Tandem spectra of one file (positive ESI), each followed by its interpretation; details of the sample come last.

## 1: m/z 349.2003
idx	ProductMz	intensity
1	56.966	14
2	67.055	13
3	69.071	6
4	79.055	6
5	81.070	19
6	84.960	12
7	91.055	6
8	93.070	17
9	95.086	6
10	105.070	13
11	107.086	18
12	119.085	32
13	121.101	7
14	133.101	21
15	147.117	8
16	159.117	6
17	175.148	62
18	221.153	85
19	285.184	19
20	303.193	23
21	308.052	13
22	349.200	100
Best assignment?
Likely formula C20H28O5 ([M+H]+, ion C20H29O5+). Elutes at 312 s.
Ranked candidates for C20H28O5 [M+H]+: C=C1CCC2C(C)(C(=O)O)CCCC2(C)C1CC=C1C(=O)OCC1O, p=0.24 | C=C1CCC2C(C)(C=O)C(O)CCC2(C)C1CC=C1C(=O)OCC1O, p=0.05 | something else, p=0.71
Assigned peaks: m/z 349.200 precursor | m/z 285.184 C19H25O2+ loss of CH2O2 + H2O | m/z 221.153 C14H21O2+ | m/z 175.148 C13H19+ | m/z 159.117 C12H15+ | m/z 147.117 C11H15+ | m/z 133.101 C10H13+ | m/z 121.101 C9H13+ | m/z 119.085 C9H11+ | m/z 107.086 C8H11+ | m/z 105.070 C8H9+ | m/z 95.086 C7H11+ | m/z 93.070 C7H9+ | m/z 91.055 C7H7+ | m/z 81.070 C6H9+ | m/z 79.055 C6H7+ | m/z 69.071 C5H9+ | m/z 67.055 C5H7+

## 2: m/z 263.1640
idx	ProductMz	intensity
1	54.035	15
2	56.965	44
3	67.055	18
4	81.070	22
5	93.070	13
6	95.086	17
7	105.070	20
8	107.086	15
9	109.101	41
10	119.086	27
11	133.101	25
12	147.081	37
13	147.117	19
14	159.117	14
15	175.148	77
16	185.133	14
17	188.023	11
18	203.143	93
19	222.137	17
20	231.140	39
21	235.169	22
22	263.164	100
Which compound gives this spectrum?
Composition C16H23O3+; not identified further. Elutes at 319 s.
Assigned peaks: m/z 263.164 precursor | m/z 235.169 C15H23O2+ loss of CO | m/z 203.143 C14H19O+ loss of C2H4O2 | m/z 185.133 C14H17+ loss of C2H6O3 | m/z 175.148 C13H19+ loss of C3H4O3 | m/z 159.117 C12H15+ | m/z 147.117 C11H15+ | m/z 147.081 C10H11O+ | m/z 133.101 C10H13+ | m/z 119.086 C9H11+ | m/z 109.101 C8H13+ | m/z 107.086 C8H11+ | m/z 105.070 C8H9+ | m/z 95.086 C7H11+ | m/z 93.070 C7H9+ | m/z 81.070 C6H9+ | m/z 67.055 C5H7+

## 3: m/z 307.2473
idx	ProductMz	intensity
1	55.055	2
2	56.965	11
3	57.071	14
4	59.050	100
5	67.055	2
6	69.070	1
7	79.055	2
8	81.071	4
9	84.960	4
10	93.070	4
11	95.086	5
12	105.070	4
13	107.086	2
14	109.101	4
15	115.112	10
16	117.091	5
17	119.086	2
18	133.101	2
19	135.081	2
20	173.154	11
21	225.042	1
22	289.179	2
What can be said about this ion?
Likely formula C16H34O5 ([M+H]+, ion C16H35O5+). Likely class: Organooxygen compounds. Elutes at 320 s.
Ranked candidates for C16H34O5 [M+H]+: CCCCOCC(C)OCC(C)OCC(C)OCC(C)O, p=0.30 | 3-[3-[3-(3-butoxypropoxy)propoxy]propoxy]propan-1-ol, CCCCOCCCOCCCOCCCOCCCO, p=0.24 | 2-[2-[2-(2-butoxypropoxy)propoxy]propoxy]propan-1-ol, CCCCOC(C)COC(C)COC(C)COC(C)CO, p=0.05 | something else, p=0.41
Assigned peaks: m/z 173.154 C10H21O2+ | m/z 117.091 C6H13O2+ | m/z 115.112 C7H15O+ | m/z 109.101 C8H13+ | m/z 95.086 C7H11+ | m/z 93.070 C7H9+ | m/z 81.071 C6H9+ | m/z 59.050 C3H7O+ | m/z 57.071 C4H9+

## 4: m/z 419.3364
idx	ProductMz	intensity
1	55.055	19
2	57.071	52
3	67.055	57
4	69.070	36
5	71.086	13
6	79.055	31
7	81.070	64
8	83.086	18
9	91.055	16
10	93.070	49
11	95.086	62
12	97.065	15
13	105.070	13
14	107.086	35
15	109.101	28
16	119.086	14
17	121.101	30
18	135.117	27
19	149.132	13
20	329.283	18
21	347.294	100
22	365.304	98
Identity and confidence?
Likely formula C23H46O6 ([M+H]+, ion C23H47O6+). Elutes at 320 s.
Ranked candidates for C23H46O6 [M+H]+: 9,10,12,13-tetrahydroxytricosanoic acid, CCCCCCCCCCC(O)C(O)CC(O)C(O)CCCCCCCC(=O)O, p=0.11 | CCCCCCCC(O)C(O)CCC(O)C(O)CCCCCCCCCC(=O)O (in silico), p=0.07 | something else, p=0.82
Assigned peaks: m/z 365.304 C23H41O3+ loss of 3 H2O | m/z 347.294 C23H39O2+ loss of H8O4 | m/z 149.132 C11H17+ | m/z 135.117 C10H15+ | m/z 121.101 C9H13+ | m/z 119.086 C9H11+ | m/z 109.101 C8H13+ | m/z 107.086 C8H11+ | m/z 105.070 C8H9+ | m/z 97.065 C6H9O+ | m/z 95.086 C7H11+ | m/z 93.070 C7H9+ | m/z 91.055 C7H7+ | m/z 83.086 C6H11+ | m/z 81.070 C6H9+ | m/z 79.055 C6H7+ | m/z 71.086 C5H11+ | m/z 69.070 C5H9+ | m/z 67.055 C5H7+ | m/z 57.071 C4H9+ | m/z 55.055 C4H7+

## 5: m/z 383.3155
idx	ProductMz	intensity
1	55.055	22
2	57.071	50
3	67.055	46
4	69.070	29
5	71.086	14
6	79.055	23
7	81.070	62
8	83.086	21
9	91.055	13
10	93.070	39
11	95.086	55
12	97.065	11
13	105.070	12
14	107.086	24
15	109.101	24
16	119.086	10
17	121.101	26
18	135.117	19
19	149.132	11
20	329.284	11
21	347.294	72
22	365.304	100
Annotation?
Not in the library, but it fragments like FA 18:1;O2 offset by +68.0626 = +C5H8. Ion C23H43O4+, neutral C23H42O4. The link is tentative. Elutes at 322 s.
Assigned peaks: m/z 347.294 C23H39O2+ loss of 2 H2O | m/z 329.284 C23H37O+ loss of 3 H2O | m/z 149.132 C11H17+ | m/z 135.117 C10H15+ | m/z 121.101 C9H13+ | m/z 119.086 C9H11+ | m/z 109.101 C8H13+ | m/z 107.086 C8H11+ | m/z 105.070 C8H9+ | m/z 97.065 C6H9O+ | m/z 95.086 C7H11+ | m/z 93.070 C7H9+ | m/z 91.055 C7H7+ | m/z 83.086 C6H11+ | m/z 81.070 C6H9+ | m/z 79.055 C6H7+ | m/z 71.086 C5H11+ | m/z 69.070 C5H9+ | m/z 67.055 C5H7+ | m/z 57.071 C4H9+ | m/z 55.055 C4H7+

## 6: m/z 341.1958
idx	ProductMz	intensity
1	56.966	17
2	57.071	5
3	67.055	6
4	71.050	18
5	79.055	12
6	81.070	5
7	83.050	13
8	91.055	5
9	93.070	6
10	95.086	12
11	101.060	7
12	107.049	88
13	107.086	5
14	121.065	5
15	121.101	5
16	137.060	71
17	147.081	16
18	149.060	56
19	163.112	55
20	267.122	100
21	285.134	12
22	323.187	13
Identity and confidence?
Composition C18H29O6+; not identified further. Elutes at 329 s.
Assigned peaks: m/z 285.134 C14H21O6+ loss of C4H8 | m/z 267.122 C14H19O5+ loss of C4H10O | m/z 163.112 C11H15O+ | m/z 149.060 C9H9O2+ | m/z 147.081 C10H11O+ | m/z 137.060 C8H9O2+ | m/z 121.101 C9H13+ | m/z 121.065 C8H9O+ | m/z 107.086 C8H11+ | m/z 107.049 C7H7O+ | m/z 101.060 C5H9O2+ | m/z 95.086 C7H11+ | m/z 93.070 C7H9+ | m/z 91.055 C7H7+ | m/z 83.050 C5H7O+ | m/z 81.070 C6H9+ | m/z 79.055 C6H7+ | m/z 71.050 C4H7O+ | m/z 67.055 C5H7+ | m/z 57.071 C4H9+

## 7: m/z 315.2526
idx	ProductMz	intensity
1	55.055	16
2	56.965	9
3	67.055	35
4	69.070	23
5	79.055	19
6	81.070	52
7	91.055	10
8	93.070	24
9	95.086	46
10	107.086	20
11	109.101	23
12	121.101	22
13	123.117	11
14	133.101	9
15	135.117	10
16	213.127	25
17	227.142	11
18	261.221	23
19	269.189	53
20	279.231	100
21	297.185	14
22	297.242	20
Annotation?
Composition C18H35O4+; not identified further. Elutes at 329 s.
Assigned peaks: m/z 297.242 C18H33O3+ loss of H2O | m/z 279.231 C18H31O2+ loss of 2 H2O | m/z 261.221 C18H29O+ loss of 3 H2O | m/z 135.117 C10H15+ | m/z 133.101 C10H13+ | m/z 123.117 C9H15+ | m/z 121.101 C9H13+ | m/z 109.101 C8H13+ | m/z 107.086 C8H11+ | m/z 95.086 C7H11+ | m/z 93.070 C7H9+ | m/z 91.055 C7H7+ | m/z 81.070 C6H9+ | m/z 79.055 C6H7+ | m/z 69.070 C5H9+ | m/z 67.055 C5H7+ | m/z 55.055 C4H7+

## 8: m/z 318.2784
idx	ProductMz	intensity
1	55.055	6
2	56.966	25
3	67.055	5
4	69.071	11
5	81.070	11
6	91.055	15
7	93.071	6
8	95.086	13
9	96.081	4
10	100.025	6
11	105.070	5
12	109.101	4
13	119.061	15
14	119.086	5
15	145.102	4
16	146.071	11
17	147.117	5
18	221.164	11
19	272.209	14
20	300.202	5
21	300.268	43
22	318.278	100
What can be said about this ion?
Composition C21H36NO+; not identified further. Elutes at 330 s.
Assigned peaks: m/z 318.278 precursor | m/z 300.268 C21H34N+ loss of H2O | m/z 147.117 C11H15+ | m/z 145.102 C11H13+ | m/z 119.086 C9H11+ | m/z 109.101 C8H13+ | m/z 105.070 C8H9+ | m/z 96.081 C6H10N+ | m/z 95.086 C7H11+ | m/z 93.071 C7H9+ | m/z 91.055 C7H7+ | m/z 81.070 C6H9+ | m/z 69.071 C5H9+ | m/z 67.055 C5H7+ | m/z 55.055 C4H7+

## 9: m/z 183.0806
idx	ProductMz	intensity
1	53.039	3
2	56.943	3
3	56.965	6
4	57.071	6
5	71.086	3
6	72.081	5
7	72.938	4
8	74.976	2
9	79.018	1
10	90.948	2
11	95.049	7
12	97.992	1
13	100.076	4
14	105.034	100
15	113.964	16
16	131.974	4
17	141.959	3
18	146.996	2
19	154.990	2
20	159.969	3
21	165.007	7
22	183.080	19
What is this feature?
C13H10O, seen as [M+H]+; assigned to Benzophenone, O=C(c1ccccc1)c1ccccc1. Likely class: Benzene and substituted derivatives. Elutes at 330 s.
Ranked candidates for C13H10O [M+H]+: Benzophenone, O=C(c1ccccc1)c1ccccc1, p=0.92 | something else, p=0.08
Assigned peaks: m/z 183.080 precursor | m/z 105.034 C7H5O+ benzoyl | m/z 95.049 C6H7O+ loss of C7H4

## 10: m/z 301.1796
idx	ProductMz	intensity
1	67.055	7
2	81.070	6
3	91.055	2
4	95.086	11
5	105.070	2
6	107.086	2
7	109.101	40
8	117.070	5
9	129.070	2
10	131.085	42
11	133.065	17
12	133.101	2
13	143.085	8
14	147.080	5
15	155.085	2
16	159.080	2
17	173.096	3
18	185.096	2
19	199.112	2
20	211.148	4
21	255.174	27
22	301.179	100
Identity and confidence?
Likely formula C19H24O3 ([M+H]+, ion C19H25O3+). Likely class: Prenol lipids. Elutes at 333 s.
Ranked candidates for C19H24O3 [M+H]+: Angustanoic acid G, CC(=O)c1ccc2c(c1)CCC1C(C)(C(=O)O)CCCC21C, p=0.49 | something else, p=0.51
Assigned peaks: m/z 301.179 precursor | m/z 255.174 C18H23O+ loss of CH2O2 | m/z 211.148 C16H19+ loss of C3H6O3 | m/z 199.112 C14H15O+ | m/z 185.096 C13H13O+ | m/z 173.096 C12H13O+ | m/z 159.080 C11H11O+ | m/z 155.085 C12H11+ | m/z 147.080 C10H11O+ | m/z 143.085 C11H11+ | m/z 133.101 C10H13+ | m/z 133.065 C9H9O+ | m/z 131.085 C10H11+ | m/z 129.070 C10H9+ | m/z 117.070 C9H9+ | m/z 109.101 C8H13+ | m/z 107.086 C8H11+ | m/z 105.070 C8H9+ | m/z 95.086 C7H11+ | m/z 91.055 C7H7+ | m/z 81.070 C6H9+ | m/z 67.055 C5H7+

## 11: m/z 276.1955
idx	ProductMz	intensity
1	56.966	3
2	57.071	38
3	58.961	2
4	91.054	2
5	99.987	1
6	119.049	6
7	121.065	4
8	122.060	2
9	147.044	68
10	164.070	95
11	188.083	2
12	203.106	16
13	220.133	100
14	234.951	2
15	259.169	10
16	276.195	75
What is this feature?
Likely formula C17H25NO2 ([M+H]+, ion C17H26NO2+). Elutes at 334 s.
Ranked candidates for C17H25NO2 [M+H]+: N-(3,5-ditert-butyl-4-hydroxyphenyl)prop-2-enamide, C=CC(=O)Nc1cc(C(C)(C)C)c(O)c(C(C)(C)C)c1, p=0.23 | 2,6-ditert-butyl-4-(2-isocyanatoethyl)phenol, CC(C)(C)c1cc(CCN=C=O)cc(C(C)(C)C)c1O, p=0.05 | 2,6-ditert-butyl-4-(4,5-dihydro-1,3-oxazol-2-yl)phenol, CC(C)(C)c1cc(C2=NCCO2)cc(C(C)(C)C)c1O, p=0.03 | something else, p=0.69
Assigned peaks: m/z 276.195 precursor | m/z 259.169 C17H23O2+ loss of NH3 | m/z 220.133 C13H18NO2+ loss of C4H8 | m/z 203.106 C13H15O2+ loss of C4H11N | m/z 164.070 C9H10NO2+ | m/z 147.044 C9H7O2+ | m/z 119.049 C8H7O+ | m/z 57.071 C4H9+

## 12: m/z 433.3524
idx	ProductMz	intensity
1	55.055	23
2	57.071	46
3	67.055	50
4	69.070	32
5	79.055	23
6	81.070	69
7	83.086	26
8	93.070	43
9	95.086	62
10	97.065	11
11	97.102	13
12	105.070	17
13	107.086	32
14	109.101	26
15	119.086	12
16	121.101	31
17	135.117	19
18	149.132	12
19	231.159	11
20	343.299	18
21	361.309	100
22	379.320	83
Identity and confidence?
Likely formula C24H48O6 ([M+H]+, ion C24H49O6+). Elutes at 336 s.
Ranked candidates for C24H48O6 [M+H]+: CCCCCCCC(O)C(O)CCC(O)C(O)CCCCCCCCCCC(=O)O (in silico), p=0.06 | Tetrasclerol F, CCCCCCCCCC(O)C(O)CCC(O)C(O)CCCCCCCCC(=O)O, p=0.04 | something else, p=0.90
Assigned peaks: m/z 379.320 C24H43O3+ loss of 3 H2O | m/z 361.309 C24H41O2+ loss of H8O4 | m/z 343.299 C24H39O+ loss of H10O5 | m/z 231.159 C12H23O4+ | m/z 149.132 C11H17+ | m/z 135.117 C10H15+ | m/z 121.101 C9H13+ | m/z 119.086 C9H11+ | m/z 109.101 C8H13+ | m/z 107.086 C8H11+ | m/z 105.070 C8H9+ | m/z 97.102 C7H13+ | m/z 97.065 C6H9O+ | m/z 95.086 C7H11+ | m/z 93.070 C7H9+ | m/z 83.086 C6H11+ | m/z 81.070 C6H9+ | m/z 79.055 C6H7+ | m/z 69.070 C5H9+ | m/z 67.055 C5H7+ | m/z 57.071 C4H9+ | m/z 55.055 C4H7+

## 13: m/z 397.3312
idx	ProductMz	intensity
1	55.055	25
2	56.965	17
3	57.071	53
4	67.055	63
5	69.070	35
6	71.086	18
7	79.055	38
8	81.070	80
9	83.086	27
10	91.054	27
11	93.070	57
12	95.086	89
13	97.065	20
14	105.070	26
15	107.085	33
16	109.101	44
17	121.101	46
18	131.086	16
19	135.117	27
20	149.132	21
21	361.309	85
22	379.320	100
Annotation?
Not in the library, but it fragments like FA 22:1 offset by +58.0055 = +C2H2O2. Formula C24H44O4, [M+H]+. The scaffold is a hypothesis. Elutes at 339 s.
Assigned peaks: m/z 379.320 C24H43O3+ loss of H2O | m/z 361.309 C24H41O2+ loss of 2 H2O | m/z 149.132 C11H17+ | m/z 135.117 C10H15+ | m/z 121.101 C9H13+ | m/z 109.101 C8H13+ | m/z 107.085 C8H11+ | m/z 97.065 C6H9O+ | m/z 95.086 C7H11+ | m/z 93.070 C7H9+ | m/z 83.086 C6H11+ | m/z 81.070 C6H9+ | m/z 79.055 C6H7+ | m/z 71.086 C5H11+ | m/z 69.070 C5H9+ | m/z 67.055 C5H7+ | m/z 57.071 C4H9+ | m/z 55.055 C4H7+

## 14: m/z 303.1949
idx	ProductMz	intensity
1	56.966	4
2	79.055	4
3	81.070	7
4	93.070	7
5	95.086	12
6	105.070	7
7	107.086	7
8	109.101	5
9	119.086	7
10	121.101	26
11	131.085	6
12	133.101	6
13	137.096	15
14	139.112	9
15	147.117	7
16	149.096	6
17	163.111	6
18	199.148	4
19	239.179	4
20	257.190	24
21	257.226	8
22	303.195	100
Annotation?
Likely formula C19H26O3 ([M+H]+, ion C19H27O3+). Likely class: Prenol lipids. Elutes at 340 s.
Ranked candidates for C19H26O3 [M+H]+: CC1(C(=O)O)CCCC2(C)C3=CCC4CC3(CCC12)CC4=O, p=0.14 | CC12CCCC3(COC1=O)C1CCC4CC1(CCC23)CC4=O, p=0.10 | CC12CCCC3(OC1=O)C2CCC12CC(=O)C(CCC13C)C2, p=0.05 | something else, p=0.71
Assigned peaks: m/z 303.195 precursor | m/z 257.190 C18H25O+ loss of CH2O2 | m/z 239.179 C18H23+ loss of CH2O2 + H2O | m/z 199.148 C15H19+ | m/z 163.111 C11H15O+ | m/z 149.096 C10H13O+ | m/z 147.117 C11H15+ | m/z 139.112 C9H15O+ | m/z 137.096 C9H13O+ | m/z 133.101 C10H13+ | m/z 131.085 C10H11+ | m/z 121.101 C9H13+ | m/z 119.086 C9H11+ | m/z 109.101 C8H13+ | m/z 107.086 C8H11+ | m/z 105.070 C8H9+ | m/z 95.086 C7H11+ | m/z 93.070 C7H9+ | m/z 81.070 C6H9+ | m/z 79.055 C6H7+

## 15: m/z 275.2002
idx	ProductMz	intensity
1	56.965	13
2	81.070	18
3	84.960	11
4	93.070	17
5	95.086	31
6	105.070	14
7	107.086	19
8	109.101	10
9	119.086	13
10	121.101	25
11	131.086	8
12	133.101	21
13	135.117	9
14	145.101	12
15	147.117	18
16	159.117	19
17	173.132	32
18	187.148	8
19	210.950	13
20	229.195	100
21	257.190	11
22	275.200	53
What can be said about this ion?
Composition C18H27O2+; not identified further. Elutes at 341 s.
Assigned peaks: m/z 275.200 precursor | m/z 257.190 C18H25O+ loss of H2O | m/z 229.195 C17H25+ loss of CH2O2 | m/z 187.148 C14H19+ loss of C4H8O2 | m/z 173.132 C13H17+ | m/z 159.117 C12H15+ | m/z 147.117 C11H15+ | m/z 145.101 C11H13+ | m/z 135.117 C10H15+ | m/z 133.101 C10H13+ | m/z 131.086 C10H11+ | m/z 121.101 C9H13+ | m/z 119.086 C9H11+ | m/z 109.101 C8H13+ | m/z 107.086 C8H11+ | m/z 105.070 C8H9+ | m/z 95.086 C7H11+ | m/z 93.070 C7H9+ | m/z 81.070 C6H9+

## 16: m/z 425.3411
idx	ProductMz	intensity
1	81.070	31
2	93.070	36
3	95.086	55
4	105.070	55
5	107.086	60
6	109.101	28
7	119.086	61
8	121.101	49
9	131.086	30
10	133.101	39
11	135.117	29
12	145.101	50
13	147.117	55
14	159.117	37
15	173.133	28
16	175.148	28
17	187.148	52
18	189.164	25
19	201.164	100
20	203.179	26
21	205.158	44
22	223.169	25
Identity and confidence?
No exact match. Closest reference: a known compound, CC(=CCCC(C)C1CCC2(C)C3=CCC4C(C)(C)C(=O)CCC4(C)C3CCC12C)C(=O)O ([M+H]+ 455.3520), shifted by -30.0106 (-CH2O). Ion C29H45O2+, neutral C29H44O2. The scaffold is a hypothesis. Elutes at 342 s.
Assigned peaks: m/z 205.158 C14H21O+ | m/z 203.179 C15H23+ | m/z 201.164 C15H21+ | m/z 189.164 C14H21+ | m/z 187.148 C14H19+ | m/z 175.148 C13H19+ | m/z 173.133 C13H17+ | m/z 159.117 C12H15+ | m/z 147.117 C11H15+ | m/z 145.101 C11H13+ | m/z 135.117 C10H15+ | m/z 133.101 C10H13+ | m/z 131.086 C10H11+ | m/z 121.101 C9H13+ | m/z 119.086 C9H11+ | m/z 109.101 C8H13+ | m/z 107.086 C8H11+ | m/z 105.070 C8H9+ | m/z 95.086 C7H11+ | m/z 93.070 C7H9+ | m/z 81.070 C6H9+

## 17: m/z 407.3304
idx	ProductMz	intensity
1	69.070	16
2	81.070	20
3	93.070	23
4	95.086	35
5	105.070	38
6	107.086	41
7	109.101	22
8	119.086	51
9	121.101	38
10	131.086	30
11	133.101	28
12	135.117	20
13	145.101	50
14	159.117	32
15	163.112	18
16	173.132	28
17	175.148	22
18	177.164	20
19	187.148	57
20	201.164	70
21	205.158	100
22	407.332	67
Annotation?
Composition C29H43O+; not identified further. Elutes at 343 s.
Assigned peaks: m/z 407.332 precursor | m/z 205.158 C14H21O+ | m/z 201.164 C15H21+ | m/z 187.148 C14H19+ | m/z 177.164 C13H21+ | m/z 175.148 C13H19+ | m/z 173.132 C13H17+ | m/z 163.112 C11H15O+ | m/z 159.117 C12H15+ | m/z 145.101 C11H13+ | m/z 135.117 C10H15+ | m/z 133.101 C10H13+ | m/z 131.086 C10H11+ | m/z 121.101 C9H13+ | m/z 119.086 C9H11+ | m/z 109.101 C8H13+ | m/z 107.086 C8H11+ | m/z 105.070 C8H9+ | m/z 95.086 C7H11+ | m/z 93.070 C7H9+ | m/z 81.070 C6H9+ | m/z 69.070 C5H9+

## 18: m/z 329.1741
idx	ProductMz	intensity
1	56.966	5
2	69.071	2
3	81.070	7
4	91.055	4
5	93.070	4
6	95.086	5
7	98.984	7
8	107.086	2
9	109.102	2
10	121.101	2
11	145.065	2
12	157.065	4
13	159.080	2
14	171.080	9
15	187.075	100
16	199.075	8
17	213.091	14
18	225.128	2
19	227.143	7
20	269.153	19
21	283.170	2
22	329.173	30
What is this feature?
Composition C20H25O4+; not identified further. Elutes at 344 s.
Assigned peaks: m/z 329.173 precursor | m/z 269.153 C18H21O2+ loss of C2H4O2 | m/z 227.143 C16H19O+ | m/z 213.091 C14H13O2+ | m/z 199.075 C13H11O2+ | m/z 187.075 C12H11O2+ | m/z 171.080 C12H11O+ | m/z 157.065 C11H9O+ | m/z 95.086 C7H11+ | m/z 81.070 C6H9+

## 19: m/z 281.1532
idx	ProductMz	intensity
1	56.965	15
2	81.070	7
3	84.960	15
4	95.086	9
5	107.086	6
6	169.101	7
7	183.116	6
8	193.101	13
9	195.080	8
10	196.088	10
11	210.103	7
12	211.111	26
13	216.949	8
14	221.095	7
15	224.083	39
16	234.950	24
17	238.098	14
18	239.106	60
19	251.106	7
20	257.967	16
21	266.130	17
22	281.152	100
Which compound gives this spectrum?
Composition C19H21O2+; not identified further. Elutes at 350 s.
Ranked candidates for C19H20O2 [M+H]+: Dehydromiltirone, CC(C)C1=Cc2ccc3c(c2C(=O)C1=O)C=CCC3(C)C, p=0.22 | CC(C)c1cc2ccc3c(c2cc1O)C=CC(=O)C3(C)C (in silico), p=0.05 | Sibiriquinone a, CC(C)C1=CC(=O)c2c(ccc3c2C=CCC3(C)C)C1=O, p=0.05 | something else, p=0.68
Assigned peaks: m/z 281.152 precursor | m/z 266.130 C18H18O2+• | m/z 239.106 C16H15O2+ loss of C3H6 | m/z 224.083 C15H12O2+• | m/z 221.095 C16H13O+ loss of C3H8O | m/z 211.111 C15H15O+ loss of C4H6O | m/z 210.103 C15H14O+• | m/z 196.088 C14H12O+• | m/z 195.080 C14H11O+ loss of C5H10O | m/z 193.101 C15H13+ loss of C4H8O2 | m/z 183.116 C14H15+ loss of C5H6O2 | m/z 169.101 C13H13+ | m/z 107.086 C8H11+ | m/z 95.086 C7H11+ | m/z 81.070 C6H9+

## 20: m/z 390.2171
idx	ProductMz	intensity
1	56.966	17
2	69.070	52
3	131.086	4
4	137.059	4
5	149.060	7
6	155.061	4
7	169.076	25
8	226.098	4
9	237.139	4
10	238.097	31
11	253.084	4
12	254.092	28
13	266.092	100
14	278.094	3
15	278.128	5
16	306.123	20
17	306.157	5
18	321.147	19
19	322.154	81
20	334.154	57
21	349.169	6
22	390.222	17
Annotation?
Likely formula C24H27N3O2 ([M+H]+, ion C24H28N3O2+). Elutes at 360 s.
Ranked candidates for C24H27N3O2 [M+H]+: C=CC(C)(C)c1[nH]c2c(CC=C(C)C)cccc2c1C=c1nc(O)c(=C)[nH]c1=O, p=0.10 | C=CC(C)(C)c1[nH]c2ccc(CC=C(C)C)cc2c1C=c1nc(O)c(=C)[nH]c1=O, p=0.05 | something else, p=0.85
Assigned peaks: m/z 390.222 precursor | m/z 334.154 C20H20N3O2+ loss of C4H8 | m/z 322.154 C19H20N3O2+ loss of C5H8 | m/z 321.147 C19H19N3O2+• | m/z 278.128 C17H16N3O+ | m/z 266.092 C15H12N3O2+ | m/z 254.092 C14H12N3O2+ | m/z 238.097 C14H12N3O+ | m/z 237.139 C16H17N2+ | m/z 169.076 C11H9N2+ | m/z 149.060 C9H9O2+ | m/z 69.070 C5H9+

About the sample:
Acquired on: Q Exactive Plus
Preparation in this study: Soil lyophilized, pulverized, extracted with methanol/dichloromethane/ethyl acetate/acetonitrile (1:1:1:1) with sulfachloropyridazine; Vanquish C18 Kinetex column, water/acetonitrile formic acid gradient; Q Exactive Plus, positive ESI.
This injection: setting: city: Ladera Ranch; state: CA; extract: methanol/dichloromethane/ethyl acetate/acetonitrile 1:1:1:1; material: backyard soil; method: C18 reverse phase, positive mode, Q Exactive Plus
Study: Universtiy of Oklahoma USA soils 2019
